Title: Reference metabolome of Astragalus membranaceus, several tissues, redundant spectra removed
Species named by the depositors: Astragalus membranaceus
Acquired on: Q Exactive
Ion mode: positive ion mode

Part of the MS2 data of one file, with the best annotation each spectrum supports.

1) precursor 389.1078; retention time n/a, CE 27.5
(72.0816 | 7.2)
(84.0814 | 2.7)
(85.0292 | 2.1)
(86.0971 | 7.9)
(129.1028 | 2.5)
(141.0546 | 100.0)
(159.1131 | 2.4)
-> Ion C16H21O11+, likely [M+H]+ of C16H20O11; structure open. Class: Organooxygen compounds.
Annotated peaks: 141.0546 C7H9O3+
Ranked candidates for C16H20O11 [M+H]+: COc1cc(O)cc(OC2OC(COC(=O)CC(=O)O)C(O)C(O)C2O)c1 (in silico) 0.17; something else 0.83

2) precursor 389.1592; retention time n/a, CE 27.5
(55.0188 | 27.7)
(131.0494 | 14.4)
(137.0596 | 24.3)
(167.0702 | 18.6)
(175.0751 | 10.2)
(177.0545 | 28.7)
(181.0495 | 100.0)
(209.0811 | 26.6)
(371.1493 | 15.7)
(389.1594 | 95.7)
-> Ion C21H25O7+, likely [M+H]+ of C21H24O7; structure open. Class: Furanoid lignans.
Annotated peaks: 55.0188 C3H3O+; 131.0494 C9H7O+; 137.0596 C8H9O2+; 167.0702 C9H11O3+; 175.0751 C11H11O2+; 177.0545 C10H9O3+; 181.0495 C9H9O4+; 209.0811 C11H13O4+; 371.1493 C21H23O6+; 389.1594 precursor
Ranked candidates for C21H24O7 [M+H]+: Medioresil, COc1cc(C2OCC3C(c4cc(OC)c(O)c(OC)c4)OCC23)ccc1O 0.12; COc1cc(CC2COCC2C(=O)c2cc(OC)c(O)c(OC)c2)ccc1O (in silico) 0.11; something else 0.77

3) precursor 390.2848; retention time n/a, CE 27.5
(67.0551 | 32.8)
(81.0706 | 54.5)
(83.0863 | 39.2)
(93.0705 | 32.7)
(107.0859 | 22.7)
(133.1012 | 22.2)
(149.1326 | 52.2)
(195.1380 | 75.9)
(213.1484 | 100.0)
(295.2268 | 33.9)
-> Ion C20H40NO6+, likely [M+NH4]+ of C20H36O6; structure open.
Annotated peaks: 67.0551 C5H7+; 81.0706 C6H9+; 83.0863 C6H11+; 93.0705 C7H9+; 107.0859 C8H11+; 133.1012 C10H13+; 149.1326 C11H17+; 195.1380 C12H19O2+; 213.1484 C12H21O3+; 295.2268 C18H31O3+

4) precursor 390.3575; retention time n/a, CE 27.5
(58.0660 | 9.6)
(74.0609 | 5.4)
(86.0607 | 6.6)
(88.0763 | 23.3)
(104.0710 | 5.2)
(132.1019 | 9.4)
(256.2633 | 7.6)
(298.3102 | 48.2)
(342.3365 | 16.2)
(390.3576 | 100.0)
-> Composition C22H48NO4+; not identified further.
Annotated peaks: 58.0660 C3H8N+; 74.0609 C3H8NO+; 86.0607 C4H8NO+; 88.0763 C4H10NO+; 104.0710 C4H10NO2+; 132.1019 C6H14NO2+; 256.2633 C16H34NO+; 298.3102 C19H40NO+; 342.3365 C21H44NO2+; 390.3576 precursor

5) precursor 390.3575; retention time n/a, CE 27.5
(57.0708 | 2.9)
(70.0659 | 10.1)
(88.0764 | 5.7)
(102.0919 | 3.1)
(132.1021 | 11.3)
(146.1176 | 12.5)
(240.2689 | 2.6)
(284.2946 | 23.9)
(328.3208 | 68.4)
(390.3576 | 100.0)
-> Tentative composition C22H48NO4+.
Annotated peaks: 57.0708 C4H9+; 70.0659 C4H8N+; 88.0764 C4H10NO+; 102.0919 C5H12NO+; 132.1021 C6H14NO2+; 146.1176 C7H16NO2+; 284.2946 C18H38NO+; 328.3208 C20H42NO2+; 390.3576 precursor

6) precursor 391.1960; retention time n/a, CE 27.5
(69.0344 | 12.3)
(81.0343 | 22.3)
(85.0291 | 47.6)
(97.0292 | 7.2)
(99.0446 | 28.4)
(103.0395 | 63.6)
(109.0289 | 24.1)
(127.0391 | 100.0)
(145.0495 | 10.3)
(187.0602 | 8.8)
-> Composition C18H31O9+; not identified further.
Annotated peaks: 69.0344 C4H5O+; 81.0343 C5H5O+; 85.0291 C4H5O2+; 97.0292 C5H5O2+; 99.0446 C5H7O2+; 103.0395 C4H7O3+; 109.0289 C6H5O2+; 127.0391 C6H7O3+; 145.0495 C6H9O4+; 187.0602 C8H11O5+

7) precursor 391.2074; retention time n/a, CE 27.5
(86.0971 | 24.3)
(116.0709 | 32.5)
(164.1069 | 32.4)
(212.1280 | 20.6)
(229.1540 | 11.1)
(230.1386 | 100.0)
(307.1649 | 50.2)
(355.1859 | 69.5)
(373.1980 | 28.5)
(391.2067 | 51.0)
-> Ion C17H31N2O8+, likely [M+H]+ of C17H30N2O8; structure open. Class: Carboxylic acids and derivatives.
Annotated peaks: 86.0971 C5H12N+; 116.0709 C5H10NO2+; 164.1069 C10H14NO+; 212.1280 C11H18NO3+; 230.1386 C11H20NO4+; 307.1649 C16H23N2O4+; 355.1859 C17H27N2O6+; 373.1980 C17H29N2O7+; 391.2067 precursor
Ranked candidates for C17H30N2O8 [M+H]+: CC(C)CC(NCC(=O)C(O)C(O)C(O)CO)C(=O)N1CCCC1C(=O)O (in silico) 0.15; something else 0.85

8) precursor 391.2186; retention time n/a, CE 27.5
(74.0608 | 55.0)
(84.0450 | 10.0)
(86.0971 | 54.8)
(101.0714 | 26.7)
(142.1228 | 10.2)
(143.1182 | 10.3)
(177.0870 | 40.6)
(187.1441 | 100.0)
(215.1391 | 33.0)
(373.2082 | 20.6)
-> Ion C16H31N4O7+, likely [M+H]+ of C16H30N4O7; structure open. Class: Polypeptides.
Annotated peaks: 74.0608 C3H8NO+; 84.0450 C4H6NO+; 86.0971 C5H12N+; 101.0714 C4H9N2O+; 142.1228 C8H16NO+; 143.1182 C7H15N2O+; 177.0870 C6H13N2O4+; 187.1441 C9H19N2O2+; 215.1391 C10H19N2O3+; 373.2082 C16H29N4O6+

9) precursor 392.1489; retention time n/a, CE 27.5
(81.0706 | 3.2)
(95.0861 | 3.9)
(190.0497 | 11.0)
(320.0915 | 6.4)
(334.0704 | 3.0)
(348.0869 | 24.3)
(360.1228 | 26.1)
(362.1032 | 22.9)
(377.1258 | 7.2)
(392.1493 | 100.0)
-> Composition C23H22NO5+; not identified further.
Annotated peaks: 81.0706 C6H9+; 95.0861 C7H11+; 190.0497 C10H8NO3+; 320.0915 C19H14NO4+; 334.0704 C19H12NO5+; 348.0869 C20H14NO5+; 360.1228 C22H18NO4+; 362.1032 C21H16NO5+; 377.1258 C22H19NO5+•; 392.1493 precursor
Ranked candidates for C23H22NO5 [M]+: CCC(=O)c1c2[n+](cc3c(OC)c(OC)ccc13)CCc1cc3c(cc1-2)OCO3 (in silico) 0.11; something else 0.89

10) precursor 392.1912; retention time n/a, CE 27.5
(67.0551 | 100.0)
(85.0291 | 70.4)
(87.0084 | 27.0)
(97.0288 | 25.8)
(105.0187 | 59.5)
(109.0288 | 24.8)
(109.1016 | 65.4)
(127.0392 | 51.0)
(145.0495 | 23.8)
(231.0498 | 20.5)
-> Ion C17H30NO9+, likely [M+NH4]+ of C17H26O9; structure open. Class: Fatty Acyls.
Annotated peaks: 67.0551 C5H7+; 85.0291 C4H5O2+; 87.0084 C3H3O3+; 97.0288 C5H5O2+; 105.0187 C3H5O4+; 109.0288 C6H5O2+; 109.1016 C8H13+; 127.0392 C6H7O3+; 145.0495 C6H9O4+; 231.0498 C9H11O7+

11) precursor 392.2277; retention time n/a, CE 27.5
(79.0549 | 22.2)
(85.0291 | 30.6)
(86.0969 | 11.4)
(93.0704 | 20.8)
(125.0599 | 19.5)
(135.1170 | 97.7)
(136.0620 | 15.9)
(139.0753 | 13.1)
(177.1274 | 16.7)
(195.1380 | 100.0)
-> Composition C18H34NO8+; not identified further. Class: Fatty Acyls.
Annotated peaks: 79.0549 C6H7+; 85.0291 C4H5O2+; 93.0704 C7H9+; 125.0599 C7H9O2+; 135.1170 C10H15+; 139.0753 C8H11O2+; 177.1274 C12H17O+; 195.1380 C12H19O2+

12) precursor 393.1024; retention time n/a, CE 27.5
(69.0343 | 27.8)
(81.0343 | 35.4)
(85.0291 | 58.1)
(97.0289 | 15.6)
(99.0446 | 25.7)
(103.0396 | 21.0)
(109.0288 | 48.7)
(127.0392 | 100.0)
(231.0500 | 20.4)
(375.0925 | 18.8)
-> Composition C15H21O12+; not identified further.
Annotated peaks: 69.0343 C4H5O+; 81.0343 C5H5O+; 85.0291 C4H5O2+; 97.0289 C5H5O2+; 99.0446 C5H7O2+; 103.0396 C4H7O3+; 109.0288 C6H5O2+; 127.0392 C6H7O3+; 231.0500 C9H11O7+; 375.0925 C15H19O11+

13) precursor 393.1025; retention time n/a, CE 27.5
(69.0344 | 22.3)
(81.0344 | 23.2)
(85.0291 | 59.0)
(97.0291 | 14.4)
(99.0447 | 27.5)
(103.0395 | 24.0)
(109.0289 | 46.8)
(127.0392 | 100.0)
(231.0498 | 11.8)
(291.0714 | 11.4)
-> Composition C15H21O12+; not identified further.
Annotated peaks: 69.0344 C4H5O+; 81.0344 C5H5O+; 85.0291 C4H5O2+; 97.0291 C5H5O2+; 99.0447 C5H7O2+; 103.0395 C4H7O3+; 109.0289 C6H5O2+; 127.0392 C6H7O3+; 231.0498 C9H11O7+; 291.0714 C11H15O9+

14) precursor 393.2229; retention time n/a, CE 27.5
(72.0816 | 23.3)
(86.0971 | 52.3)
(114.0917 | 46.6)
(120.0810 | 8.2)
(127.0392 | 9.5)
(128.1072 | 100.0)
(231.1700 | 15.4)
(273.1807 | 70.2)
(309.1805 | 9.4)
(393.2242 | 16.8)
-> Tentative composition C17H33N2O8+. Class: Carboxylic acids and derivatives.
Annotated peaks: 72.0816 C4H10N+; 86.0971 C5H12N+; 114.0917 C6H12NO+; 120.0810 C8H10N+; 127.0392 C6H7O3+; 128.1072 C7H14NO+; 231.1700 C11H23N2O3+; 273.1807 C13H25N2O4+; 309.1805 C16H25N2O4+; 393.2242 precursor

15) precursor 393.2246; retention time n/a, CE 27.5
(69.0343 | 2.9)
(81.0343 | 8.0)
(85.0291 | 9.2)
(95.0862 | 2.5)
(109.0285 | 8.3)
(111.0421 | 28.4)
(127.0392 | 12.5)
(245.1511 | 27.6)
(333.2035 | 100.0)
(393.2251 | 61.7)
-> Composition C20H34NaO6+; not identified further.
Annotated peaks: 81.0343 C5H5O+; 85.0291 C4H5O2+; 109.0285 C6H5O2+; 111.0421 C4H8NaO2+; 127.0392 C6H7O3+; 245.1511 C14H22NaO2+; 333.2035 C18H30NaO4+; 393.2251 precursor

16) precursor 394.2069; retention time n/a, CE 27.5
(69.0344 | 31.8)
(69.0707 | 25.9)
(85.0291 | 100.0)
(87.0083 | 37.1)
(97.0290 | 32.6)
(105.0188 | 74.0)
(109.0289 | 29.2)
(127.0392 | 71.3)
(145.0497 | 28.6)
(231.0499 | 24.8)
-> Ion C17H32NO9+, likely [M+NH4]+ of C17H28O9; structure open.
Annotated peaks: 69.0344 C4H5O+; 69.0707 C5H9+; 85.0291 C4H5O2+; 87.0083 C3H3O3+; 97.0290 C5H5O2+; 105.0188 C3H5O4+; 109.0289 C6H5O2+; 127.0392 C6H7O3+; 145.0497 C6H9O4+
Ranked candidates for C17H28O9 [M+NH4]+: C=CCCCCCCOC1OC(COC(=O)CC(=O)O)C(O)C(O)C1O (in silico) 0.14; something else 0.86

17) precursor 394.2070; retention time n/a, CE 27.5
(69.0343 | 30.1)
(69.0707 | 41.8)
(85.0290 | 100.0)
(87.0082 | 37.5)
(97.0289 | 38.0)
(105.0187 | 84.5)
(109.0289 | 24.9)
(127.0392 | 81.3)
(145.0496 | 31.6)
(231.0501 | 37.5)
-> Ion C17H32NO9+, likely [M+NH4]+ of C17H28O9; structure open.
Annotated peaks: 69.0343 C4H5O+; 69.0707 C5H9+; 85.0290 C4H5O2+; 87.0082 C3H3O3+; 97.0289 C5H5O2+; 105.0187 C3H5O4+; 109.0289 C6H5O2+; 127.0392 C6H7O3+; 145.0496 C6H9O4+
Ranked candidates for C17H28O9 [M+NH4]+: C=CCCCCCCOC1OC(COC(=O)CC(=O)O)C(O)C(O)C1O (in silico) 0.14; something else 0.86

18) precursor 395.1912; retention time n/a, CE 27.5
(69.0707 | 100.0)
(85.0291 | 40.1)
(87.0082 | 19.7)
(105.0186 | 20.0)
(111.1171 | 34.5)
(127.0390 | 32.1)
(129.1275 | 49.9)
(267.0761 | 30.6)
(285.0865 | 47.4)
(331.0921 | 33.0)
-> Ion C17H31O10+, likely [M+H]+ of C17H30O10; structure open.
Annotated peaks: 69.0707 C5H9+; 85.0291 C4H5O2+; 87.0082 C3H3O3+; 105.0186 C3H5O4+; 111.1171 C8H15+; 127.0390 C6H7O3+; 129.1275 C8H17O+

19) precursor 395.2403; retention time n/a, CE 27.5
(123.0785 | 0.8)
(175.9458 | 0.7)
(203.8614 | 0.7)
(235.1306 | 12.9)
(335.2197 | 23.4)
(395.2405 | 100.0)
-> Composition C20H36NaO6+; not identified further.
Annotated peaks: 235.1306 C12H20NaO3+; 335.2197 C18H32NaO4+; 395.2405 precursor

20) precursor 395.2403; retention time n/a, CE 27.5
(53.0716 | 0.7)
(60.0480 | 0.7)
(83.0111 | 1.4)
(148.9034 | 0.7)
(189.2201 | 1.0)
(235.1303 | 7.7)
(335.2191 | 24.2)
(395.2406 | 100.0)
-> Composition C20H36NaO6+; not identified further.
Annotated peaks: 83.0111 C2H4NaO2+; 235.1303 C12H20NaO3+; 335.2191 C18H32NaO4+; 395.2406 precursor

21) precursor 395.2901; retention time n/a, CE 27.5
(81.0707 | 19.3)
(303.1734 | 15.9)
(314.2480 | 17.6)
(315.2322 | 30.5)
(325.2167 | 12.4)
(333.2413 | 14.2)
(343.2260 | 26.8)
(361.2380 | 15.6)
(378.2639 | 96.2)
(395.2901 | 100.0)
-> Composition C22H39N2O4+; not identified further.
Annotated peaks: 81.0707 C6H9+; 314.2480 C21H32NO+; 315.2322 C21H31O2+; 378.2639 C22H36NO4+; 395.2901 precursor

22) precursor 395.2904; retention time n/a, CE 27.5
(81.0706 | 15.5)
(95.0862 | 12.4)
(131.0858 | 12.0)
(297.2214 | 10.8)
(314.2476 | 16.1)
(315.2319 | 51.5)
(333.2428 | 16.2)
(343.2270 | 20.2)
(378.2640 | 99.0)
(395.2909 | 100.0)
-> Composition C22H39N2O4+; not identified further.
Annotated peaks: 81.0706 C6H9+; 95.0862 C7H11+; 131.0858 C10H11+; 297.2214 C21H29O+; 314.2476 C21H32NO+; 315.2319 C21H31O2+; 333.2428 C21H33O3+; 378.2640 C22H36NO4+; 395.2909 precursor

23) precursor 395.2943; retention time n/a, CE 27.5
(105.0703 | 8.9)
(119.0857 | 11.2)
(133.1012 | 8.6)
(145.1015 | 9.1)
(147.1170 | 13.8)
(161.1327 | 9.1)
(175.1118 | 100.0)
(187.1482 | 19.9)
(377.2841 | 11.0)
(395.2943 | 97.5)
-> Composition C27H39O2+; not identified further.
Annotated peaks: 105.0703 C8H9+; 119.0857 C9H11+; 133.1012 C10H13+; 145.1015 C11H13+; 147.1170 C11H15+; 161.1327 C12H17+; 175.1118 C12H15O+; 187.1482 C14H19+; 377.2841 C27H37O+; 395.2943 precursor

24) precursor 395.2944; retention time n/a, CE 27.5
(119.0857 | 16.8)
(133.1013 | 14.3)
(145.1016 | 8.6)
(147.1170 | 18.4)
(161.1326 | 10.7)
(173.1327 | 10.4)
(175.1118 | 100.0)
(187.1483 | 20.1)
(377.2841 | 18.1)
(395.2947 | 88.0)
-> Composition C27H39O2+; not identified further.
Annotated peaks: 119.0857 C9H11+; 133.1013 C10H13+; 145.1016 C11H13+; 147.1170 C11H15+; 161.1326 C12H17+; 173.1327 C13H17+; 175.1118 C12H15O+; 187.1483 C14H19+; 377.2841 C27H37O+; 395.2947 precursor

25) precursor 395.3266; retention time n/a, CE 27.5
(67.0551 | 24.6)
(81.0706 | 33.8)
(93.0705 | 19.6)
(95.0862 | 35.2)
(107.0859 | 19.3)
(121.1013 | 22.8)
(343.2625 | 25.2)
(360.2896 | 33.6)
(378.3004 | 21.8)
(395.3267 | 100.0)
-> Composition C23H43N2O3+; not identified further.
Annotated peaks: 67.0551 C5H7+; 81.0706 C6H9+; 93.0705 C7H9+; 95.0862 C7H11+; 107.0859 C8H11+; 121.1013 C9H13+; 360.2896 C23H38NO2+; 378.3004 C23H40NO3+; 395.3267 precursor

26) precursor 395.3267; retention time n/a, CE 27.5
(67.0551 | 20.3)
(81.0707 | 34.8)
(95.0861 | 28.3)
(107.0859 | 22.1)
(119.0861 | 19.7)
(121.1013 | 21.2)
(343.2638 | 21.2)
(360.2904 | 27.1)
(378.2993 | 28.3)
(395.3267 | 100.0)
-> Composition C23H43N2O3+; not identified further.
Annotated peaks: 67.0551 C5H7+; 81.0707 C6H9+; 95.0861 C7H11+; 107.0859 C8H11+; 119.0861 C9H11+; 121.1013 C9H13+; 360.2904 C23H38NO2+; 395.3267 precursor

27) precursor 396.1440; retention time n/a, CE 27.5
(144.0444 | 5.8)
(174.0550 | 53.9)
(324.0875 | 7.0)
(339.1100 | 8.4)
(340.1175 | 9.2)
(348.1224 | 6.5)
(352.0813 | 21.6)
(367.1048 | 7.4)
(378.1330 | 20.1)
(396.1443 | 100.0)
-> Composition C22H22NO6+; not identified further.
Annotated peaks: 144.0444 C9H6NO+; 174.0550 C10H8NO2+; 324.0875 C18H14NO5+; 339.1100 C19H17NO5+•; 340.1175 C19H18NO5+; 348.1224 C21H18NO4+; 352.0813 C19H14NO6+; 367.1048 C20H17NO6+•; 378.1330 C22H20NO5+; 396.1443 precursor

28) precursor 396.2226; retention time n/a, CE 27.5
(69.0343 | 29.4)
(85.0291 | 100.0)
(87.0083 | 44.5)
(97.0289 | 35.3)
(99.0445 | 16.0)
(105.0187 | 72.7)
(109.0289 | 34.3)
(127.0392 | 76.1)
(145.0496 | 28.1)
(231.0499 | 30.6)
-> Ion C17H34NO9+, likely [M+NH4]+ of C17H30O9; structure open. Class: Fatty Acyls.
Annotated peaks: 69.0343 C4H5O+; 85.0291 C4H5O2+; 87.0083 C3H3O3+; 97.0289 C5H5O2+; 99.0445 C5H7O2+; 105.0187 C3H5O4+; 109.0289 C6H5O2+; 127.0392 C6H7O3+; 145.0496 C6H9O4+
Ranked candidates for C17H30O9 [M+NH4]+: CCCCCCCCOC1OC(COC(=O)CC(=O)O)C(O)C(O)C1O (in silico) 0.17; something else 0.83

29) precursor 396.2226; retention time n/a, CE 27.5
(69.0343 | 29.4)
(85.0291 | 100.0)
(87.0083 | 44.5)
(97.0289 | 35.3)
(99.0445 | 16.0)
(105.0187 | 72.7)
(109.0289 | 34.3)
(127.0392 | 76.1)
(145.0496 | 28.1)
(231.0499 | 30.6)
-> Ion C17H34NO9+, likely [M+NH4]+ of C17H30O9; structure open. Class: Fatty Acyls.
Annotated peaks: 69.0343 C4H5O+; 85.0291 C4H5O2+; 87.0083 C3H3O3+; 97.0289 C5H5O2+; 99.0445 C5H7O2+; 105.0187 C3H5O4+; 109.0289 C6H5O2+; 127.0392 C6H7O3+; 145.0496 C6H9O4+
Ranked candidates for C17H30O9 [M+NH4]+: CCCCCCCCOC1OC(COC(=O)CC(=O)O)C(O)C(O)C1O (in silico) 0.17; something else 0.83

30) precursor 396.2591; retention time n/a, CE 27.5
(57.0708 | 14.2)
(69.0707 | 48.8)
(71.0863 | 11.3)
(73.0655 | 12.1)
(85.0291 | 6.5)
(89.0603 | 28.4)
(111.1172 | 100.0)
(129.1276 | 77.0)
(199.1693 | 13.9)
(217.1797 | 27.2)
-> Ion C18H38NO8+, likely [M+NH4]+ of C18H34O8; structure open.
Annotated peaks: 57.0708 C4H9+; 69.0707 C5H9+; 71.0863 C5H11+; 73.0655 C4H9O+; 85.0291 C4H5O2+; 89.0603 C4H9O2+; 111.1172 C8H15+; 129.1276 C8H17O+; 199.1693 C12H23O2+; 217.1797 C12H25O3+

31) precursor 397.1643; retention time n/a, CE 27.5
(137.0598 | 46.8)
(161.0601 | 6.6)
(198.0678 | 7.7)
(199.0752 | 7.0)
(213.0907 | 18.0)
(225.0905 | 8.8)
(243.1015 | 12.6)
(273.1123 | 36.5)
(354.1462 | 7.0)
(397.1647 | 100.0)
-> Composition C23H25O6+; not identified further.
Annotated peaks: 137.0598 C8H9O2+; 161.0601 C10H9O2+; 198.0678 C13H10O2+•; 199.0752 C13H11O2+; 213.0907 C14H13O2+; 225.0905 C15H13O2+; 243.1015 C15H15O3+; 273.1123 C16H17O4+; 354.1462 C21H22O5+•; 397.1647 precursor

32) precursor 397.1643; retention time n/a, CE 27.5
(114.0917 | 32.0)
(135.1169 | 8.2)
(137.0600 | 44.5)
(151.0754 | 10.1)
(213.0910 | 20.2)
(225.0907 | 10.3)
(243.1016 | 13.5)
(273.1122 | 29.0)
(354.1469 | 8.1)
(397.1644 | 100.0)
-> Composition C23H25O6+; not identified further.
Annotated peaks: 135.1169 C10H15+; 137.0600 C8H9O2+; 151.0754 C9H11O2+; 213.0910 C14H13O2+; 225.0907 C15H13O2+; 243.1016 C15H15O3+; 273.1122 C16H17O4+; 354.1469 C21H22O5+•; 397.1644 precursor

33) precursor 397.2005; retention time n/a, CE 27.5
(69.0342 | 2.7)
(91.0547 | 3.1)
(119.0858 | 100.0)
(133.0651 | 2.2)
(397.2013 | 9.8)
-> Composition C24H29O5+; not identified further.
Annotated peaks: 119.0858 C9H11+; 397.2013 precursor
Ranked candidates for C24H30O6 [M+H-H2O]+: Dimethyldibenzylidene sorbitol, Cc1ccc(C2OC3COC(c4ccc(C)c(C)c4)OC3C(C(O)CO)O2)cc1C 0.21; Cc1ccc(C)c(C2OC3COC(c4cc(C)ccc4C)OC3C(C(O)CO)O2)c1 0.07; something else 0.72

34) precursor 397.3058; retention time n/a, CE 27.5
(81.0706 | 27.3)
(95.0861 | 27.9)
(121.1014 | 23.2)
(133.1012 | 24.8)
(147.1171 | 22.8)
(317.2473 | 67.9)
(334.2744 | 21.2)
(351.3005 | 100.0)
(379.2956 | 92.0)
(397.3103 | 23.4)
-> Composition C22H41N2O4+; not identified further.
Annotated peaks: 81.0706 C6H9+; 95.0861 C7H11+; 121.1014 C9H13+; 133.1012 C10H13+; 147.1171 C11H15+; 317.2473 C21H33O2+; 334.2744 C21H36NO2+; 351.3005 C21H39N2O2+; 379.2956 C22H39N2O3+; 397.3103 precursor

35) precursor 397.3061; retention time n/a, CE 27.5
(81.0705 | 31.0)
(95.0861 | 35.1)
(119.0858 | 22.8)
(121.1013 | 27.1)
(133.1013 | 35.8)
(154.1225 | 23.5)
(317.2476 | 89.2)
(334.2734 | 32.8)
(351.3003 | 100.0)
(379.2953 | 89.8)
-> Composition C22H41N2O4+; not identified further.
Annotated peaks: 81.0705 C6H9+; 95.0861 C7H11+; 119.0858 C9H11+; 121.1013 C9H13+; 133.1013 C10H13+; 154.1225 C9H16NO+; 317.2476 C21H33O2+; 351.3003 C21H39N2O2+; 379.2953 C22H39N2O3+

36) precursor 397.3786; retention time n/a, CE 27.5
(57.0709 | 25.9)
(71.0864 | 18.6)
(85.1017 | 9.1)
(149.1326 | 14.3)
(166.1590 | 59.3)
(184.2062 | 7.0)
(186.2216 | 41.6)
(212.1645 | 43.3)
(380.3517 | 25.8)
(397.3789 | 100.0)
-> Ion C24H49N2O2+, likely [M+H]+ of C24H48N2O2; structure open. Class: Fatty Acyls.
Annotated peaks: 57.0709 C4H9+; 71.0864 C5H11+; 85.1017 C6H13+; 149.1326 C11H17+; 166.1590 C11H20N+; 184.2062 C12H26N+; 186.2216 C12H28N+; 212.1645 C12H22NO2+; 380.3517 C24H46NO2+; 397.3789 precursor
Ranked candidates for C24H48N2O2 [M+H]+: CCCCCCCCCCCCNC(=O)CCCCCCCCCCC(N)=O (in silico) 0.10; something else 0.90

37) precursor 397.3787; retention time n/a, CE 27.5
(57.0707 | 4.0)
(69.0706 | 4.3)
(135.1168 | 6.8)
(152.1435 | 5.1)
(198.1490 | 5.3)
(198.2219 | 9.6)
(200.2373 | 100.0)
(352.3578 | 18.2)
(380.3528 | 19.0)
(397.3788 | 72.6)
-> Ion C24H49N2O2+, likely [M+H]+ of C24H48N2O2; structure open. Class: Fatty Acyls.
Annotated peaks: 57.0707 C4H9+; 69.0706 C5H9+; 135.1168 C10H15+; 152.1435 C10H18N+; 198.1490 C11H20NO2+; 198.2219 C13H28N+; 200.2373 C13H30N+; 352.3578 C23H46NO+; 380.3528 C24H46NO2+; 397.3788 precursor

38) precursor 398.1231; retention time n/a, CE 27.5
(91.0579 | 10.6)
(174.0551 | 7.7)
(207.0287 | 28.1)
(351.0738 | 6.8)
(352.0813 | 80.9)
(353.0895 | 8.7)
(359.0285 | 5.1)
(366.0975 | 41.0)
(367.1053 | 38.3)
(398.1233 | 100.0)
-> Composition C21H20NO7+; not identified further.
Annotated peaks: 174.0551 C10H8NO2+; 207.0287 C10H7O5+; 352.0813 C19H14NO6+; 353.0895 C19H15NO6+•; 366.0975 C20H16NO6+; 367.1053 C20H17NO6+•; 398.1233 precursor
